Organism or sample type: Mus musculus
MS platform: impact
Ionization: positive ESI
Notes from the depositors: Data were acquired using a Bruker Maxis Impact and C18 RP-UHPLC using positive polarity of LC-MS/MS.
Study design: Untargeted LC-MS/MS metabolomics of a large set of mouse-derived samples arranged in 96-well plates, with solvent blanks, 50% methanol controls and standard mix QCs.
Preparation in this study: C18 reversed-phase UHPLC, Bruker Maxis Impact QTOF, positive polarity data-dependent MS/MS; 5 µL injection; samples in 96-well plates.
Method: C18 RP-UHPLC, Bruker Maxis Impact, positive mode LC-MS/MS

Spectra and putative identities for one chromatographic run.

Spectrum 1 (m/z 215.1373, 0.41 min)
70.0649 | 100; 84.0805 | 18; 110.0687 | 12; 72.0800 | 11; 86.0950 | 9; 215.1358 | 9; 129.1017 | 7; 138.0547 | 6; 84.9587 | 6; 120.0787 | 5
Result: Ion C10H19N2O3+, likely [M+H]+ of C10H18N2O3; structure open. Likely class: Carboxylic acids and derivatives.
Annotated peaks: 215.1358 = precursor; 138.0547 = C7H8NO2+ (C3H11NO lost); 129.1017 = C6H13N2O+ (C4H6O2 lost); 86.0950 = C5H12N+ (C5H7NO3 lost); 84.0805 = C5H10N+ (C5H9NO3 lost); 72.0800 = C4H10N+ (C6H9NO3 lost); 70.0649 = C4H8N+ (C6H11NO3 lost)
Structure candidates for C10H18N2O3 [M+H]+, most likely first: H-Pro-Val-OH, CC(C)C(NC(=O)C1CCCN1)C(=O)O: 0.24; none of these: 0.76

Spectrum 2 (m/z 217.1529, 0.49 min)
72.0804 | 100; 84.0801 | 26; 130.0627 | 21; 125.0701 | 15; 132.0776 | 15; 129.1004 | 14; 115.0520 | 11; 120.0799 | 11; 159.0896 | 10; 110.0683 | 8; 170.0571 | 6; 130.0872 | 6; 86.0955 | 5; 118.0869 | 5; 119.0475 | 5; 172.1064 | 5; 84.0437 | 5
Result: Ion C10H21N2O3+, likely [M+H]+ of C10H20N2O3; structure open. Likely class: Carboxylic acids and derivatives.
Annotated peaks: 129.1004 = C6H13N2O+ (C4H8O2 lost); 119.0475 = C8H7O+ (C2H14N2O2 lost); 115.0520 = C9H7+ (CH14N2O3 lost); 86.0955 = C5H12N+ (C5H9NO3 lost); 84.0801 = C5H10N+ (C5H11NO3 lost); 84.0437 = C4H6NO+ (C6H15NO2 lost); 72.0804 = C4H10N+ (C6H11NO3 lost)

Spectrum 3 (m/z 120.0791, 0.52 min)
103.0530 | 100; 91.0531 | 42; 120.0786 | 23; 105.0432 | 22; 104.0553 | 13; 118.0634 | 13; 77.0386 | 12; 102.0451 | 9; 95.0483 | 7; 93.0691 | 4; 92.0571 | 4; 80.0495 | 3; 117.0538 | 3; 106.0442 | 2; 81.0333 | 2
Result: The ion is C8H10N+. Possibly formed in the source.
Annotated peaks: 103.0530 = C8H7+ (NH3 lost); 93.0691 = C7H9+ (HCN lost); 91.0531 = C7H7+ (CH3N lost); 77.0386 = C6H5+ (C2H5N lost)

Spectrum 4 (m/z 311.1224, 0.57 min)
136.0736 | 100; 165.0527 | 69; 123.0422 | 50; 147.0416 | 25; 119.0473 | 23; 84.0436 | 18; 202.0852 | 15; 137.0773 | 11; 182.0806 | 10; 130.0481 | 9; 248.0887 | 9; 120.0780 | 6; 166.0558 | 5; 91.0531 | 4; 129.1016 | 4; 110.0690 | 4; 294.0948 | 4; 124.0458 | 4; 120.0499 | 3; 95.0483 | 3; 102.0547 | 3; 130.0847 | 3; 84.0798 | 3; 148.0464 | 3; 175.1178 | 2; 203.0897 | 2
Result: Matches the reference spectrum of Glutamyltyrosine. Formula C14H18N2O6, ion [M+H]+, structure NC(CCC(=O)NC(Cc1ccc(O)cc1)C(=O)O)C(=O)O. Class: Organic acids and derivatives > Carboxylic acids and derivatives.
Annotated peaks: 294.0948 = C14H16NO6+ (NH3 lost); 248.0887 = C13H14NO4+ (CH5NO2 lost); 202.0852 = C12H12NO2+ (C2H7NO4 lost); 182.0806 = C9H12NO3+ (C5H7NO3 lost); 165.0527 = C9H9O3+ (C5H10N2O3 lost); 147.0416 = C9H7O2+ (C5H12N2O4 lost); 130.0481 = C5H8NO3+ (C9H11NO3 lost); 123.0422 = C7H7O2+ (C7H12N2O4 lost); 119.0473 = C8H7O+ (C6H12N2O5 lost); 95.0483 = C6H7O+; 91.0531 = C7H7+ benzyl/tropylium; 84.0436 = C4H6NO+

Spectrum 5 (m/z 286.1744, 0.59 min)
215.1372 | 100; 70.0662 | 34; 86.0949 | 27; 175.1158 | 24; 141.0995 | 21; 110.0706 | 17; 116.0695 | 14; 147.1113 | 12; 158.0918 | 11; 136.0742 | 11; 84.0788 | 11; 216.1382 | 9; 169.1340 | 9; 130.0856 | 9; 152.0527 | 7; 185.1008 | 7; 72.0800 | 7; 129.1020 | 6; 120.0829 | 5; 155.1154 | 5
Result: Ion C13H24N3O4+, likely [M+H]+ of C13H23N3O4; structure open.
Annotated peaks: 215.1372 = C10H19N2O3+ (C3H5NO lost); 158.0918 = C6H12N3O2+ (C7H12O2 lost); 155.1154 = C8H15N2O+ (C5H9NO3 lost); 147.1113 = C6H15N2O2+ (C7H9NO2 lost); 141.0995 = C7H13N2O+ (C6H11NO3 lost); 130.0856 = C6H12NO2+ (C7H12N2O2 lost); 129.1020 = C6H13N2O+ (C7H11NO3 lost); 116.0695 = C5H10NO2+ (C8H14N2O2 lost); 110.0706 = C5H8N3+ (C8H16O4 lost); 86.0949 = C5H12N+; 84.0788 = C5H10N+; 72.0800 = C4H10N+
Structure candidates for C13H23N3O4 [M+H]+, most likely first: Ala-Pro-Val, CC(N)C(=O)N1CCCC1C(=O)NC(C(=O)O)C(C)C: 0.27; none of these: 0.73
